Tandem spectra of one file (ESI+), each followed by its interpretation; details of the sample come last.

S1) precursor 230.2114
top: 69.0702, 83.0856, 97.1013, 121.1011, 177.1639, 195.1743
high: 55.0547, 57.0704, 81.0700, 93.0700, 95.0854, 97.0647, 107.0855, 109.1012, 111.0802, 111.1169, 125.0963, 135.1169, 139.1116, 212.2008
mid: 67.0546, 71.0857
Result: The ion is C13H28NO2+. Class: Fatty Acyls. Eluted at 268 s.
Fragment ions: 55.0547 C4H7+ | 57.0704 C4H9+ | 67.0546 C5H7+ | 69.0702 C5H9+ | 71.0857 C5H11+ | 81.0700 C6H9+ | 83.0856 C6H11+ | 93.0700 C7H9+ | 95.0854 C7H11+ | 97.0647 C6H9O+ | 97.1013 C7H13+ | 107.0855 C8H11+ | 109.1012 C8H13+ | 111.0802 C7H11O+ | 111.1169 C8H15+ | 121.1011 C9H13+ | 125.0963 C8H13O+ | 135.1169 C10H15+ | 177.1639 C13H21+ | 195.1743 C13H23O+ | 212.2008 C13H26NO+

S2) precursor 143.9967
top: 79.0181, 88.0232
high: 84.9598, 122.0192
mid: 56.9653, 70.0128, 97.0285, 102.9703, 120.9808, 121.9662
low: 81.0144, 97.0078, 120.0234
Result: Not annotated. Eluted at 269 s.

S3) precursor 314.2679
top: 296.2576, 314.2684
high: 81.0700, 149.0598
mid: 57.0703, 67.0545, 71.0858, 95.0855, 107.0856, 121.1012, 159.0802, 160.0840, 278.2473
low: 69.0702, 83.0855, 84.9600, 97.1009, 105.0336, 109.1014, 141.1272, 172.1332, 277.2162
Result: Best ion formula, uncertain: C18H36NO3+. Eluted at 275 s.
Fragment ions: 57.0703 C4H9+ | 67.0545 C5H7+ | 69.0702 C5H9+ | 71.0858 C5H11+ | 81.0700 C6H9+ | 83.0855 C6H11+ | 95.0855 C7H11+ | 97.1009 C7H13+ | 105.0336 C7H5O+ | 107.0856 C8H11+ | 109.1014 C8H13+ | 121.1012 C9H13+ | 141.1272 C9H17O+ | 172.1332 C9H18NO2+ | 278.2473 C18H32NO+ | 296.2576 C18H34NO2+ | 314.2684 C18H36NO3+ (precursor)

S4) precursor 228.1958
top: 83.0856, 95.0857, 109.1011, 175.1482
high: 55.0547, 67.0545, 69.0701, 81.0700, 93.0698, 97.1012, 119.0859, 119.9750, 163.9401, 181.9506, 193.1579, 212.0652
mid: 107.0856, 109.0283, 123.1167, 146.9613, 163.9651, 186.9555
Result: The ion is C13H26NO2+. Eluted at 280 s.
Fragment ions: 55.0547 C4H7+ | 67.0545 C5H7+ | 69.0701 C5H9+ | 81.0700 C6H9+ | 83.0856 C6H11+ | 93.0698 C7H9+ | 95.0857 C7H11+ | 97.1012 C7H13+ | 107.0856 C8H11+ | 109.1011 C8H13+ | 119.0859 C9H11+ | 123.1167 C9H15+ | 175.1482 C13H19+ | 193.1579 C13H21O+

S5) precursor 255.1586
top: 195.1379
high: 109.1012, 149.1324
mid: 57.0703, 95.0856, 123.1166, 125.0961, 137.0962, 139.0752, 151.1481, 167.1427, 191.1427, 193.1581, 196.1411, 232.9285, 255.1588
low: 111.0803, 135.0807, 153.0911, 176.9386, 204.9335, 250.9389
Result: Likely formula C14H22O4 ([M+H]+, ion C14H23O4+). Eluted at 280 s.
Fragment ions: 57.0703 C4H9+ | 95.0856 C7H11+ | 109.1012 C8H13+ | 123.1166 C9H15+ | 125.0961 C8H13O+ | 137.0962 C9H13O+ | 139.0752 C8H11O2+ | 149.1324 C11H17+ | 151.1481 C11H19+ | 167.1427 C11H19O+ | 191.1427 C13H19O+ | 193.1581 C13H21O+ | 195.1379 C12H19O2+ | 255.1588 C14H23O4+ (precursor)

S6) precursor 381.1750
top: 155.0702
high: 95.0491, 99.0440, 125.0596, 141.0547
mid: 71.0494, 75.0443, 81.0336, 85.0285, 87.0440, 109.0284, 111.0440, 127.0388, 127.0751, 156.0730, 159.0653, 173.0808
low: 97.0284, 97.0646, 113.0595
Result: The ion is C16H29O10+. Eluted at 291 s.
Structure candidates for C16H30O11 [M+H-H2O]+, most likely first: COCC1OC(OC2C(COC)OC(O)C(OC)C2O)C(OC)C(O)C1O, p=0.30 | COCC1OC(OC2C(COC)OC(O)C(O)C2OC)C(O)C(OC)C1O, p=0.12 | other, p=0.58
Fragment ions: 71.0494 C4H7O+ | 75.0443 C3H7O2+ | 81.0336 C5H5O+ | 85.0285 C4H5O2+ | 87.0440 C4H7O2+ | 95.0491 C6H7O+ | 99.0440 C5H7O2+ | 109.0284 C6H5O2+ | 111.0440 C6H7O2+ | 125.0596 C7H9O2+ | 127.0388 C6H7O3+ | 127.0751 C7H11O2+ | 141.0547 C7H9O3+ | 155.0702 C8H11O3+ | 159.0653 C7H11O4+ | 173.0808 C8H13O4+

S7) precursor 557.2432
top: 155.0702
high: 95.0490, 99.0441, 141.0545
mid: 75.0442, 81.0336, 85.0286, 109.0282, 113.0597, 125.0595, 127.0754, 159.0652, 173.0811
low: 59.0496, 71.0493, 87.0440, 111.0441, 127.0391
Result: The ion is C23H41O15+. Eluted at 298 s.
Fragment ions: 75.0442 C3H7O2+ | 81.0336 C5H5O+ | 85.0286 C4H5O2+ | 95.0490 C6H7O+ | 99.0441 C5H7O2+ | 109.0282 C6H5O2+ | 113.0597 C6H9O2+ | 125.0595 C7H9O2+ | 127.0754 C7H11O2+ | 141.0545 C7H9O3+ | 155.0702 C8H11O3+ | 159.0652 C7H11O4+ | 173.0811 C8H13O4+

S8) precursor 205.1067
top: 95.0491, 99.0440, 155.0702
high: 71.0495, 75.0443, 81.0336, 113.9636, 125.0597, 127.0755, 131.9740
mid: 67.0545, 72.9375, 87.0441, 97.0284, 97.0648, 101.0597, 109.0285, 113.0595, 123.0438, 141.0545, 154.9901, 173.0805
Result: The ion is C9H17O5+. Eluted at 301 s.
Fragment ions: 67.0545 C5H7+ | 71.0495 C4H7O+ | 75.0443 C3H7O2+ | 81.0336 C5H5O+ | 87.0441 C4H7O2+ | 95.0491 C6H7O+ | 97.0284 C5H5O2+ | 97.0648 C6H9O+ | 99.0440 C5H7O2+ | 101.0597 C5H9O2+ | 109.0285 C6H5O2+ | 113.0595 C6H9O2+ | 123.0438 C7H7O2+ | 125.0597 C7H9O2+ | 127.0755 C7H11O2+ | 141.0545 C7H9O3+ | 155.0702 C8H11O3+ | 173.0805 C8H13O4+

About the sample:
Organism: Homo sapiens
Mass spectrometer: Q Exactive
Preparation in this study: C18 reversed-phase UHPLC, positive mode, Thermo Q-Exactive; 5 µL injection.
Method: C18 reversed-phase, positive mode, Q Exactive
Time: waking
Study: SEED - - part 1 Jan 2018
Keywords: SEED, Human
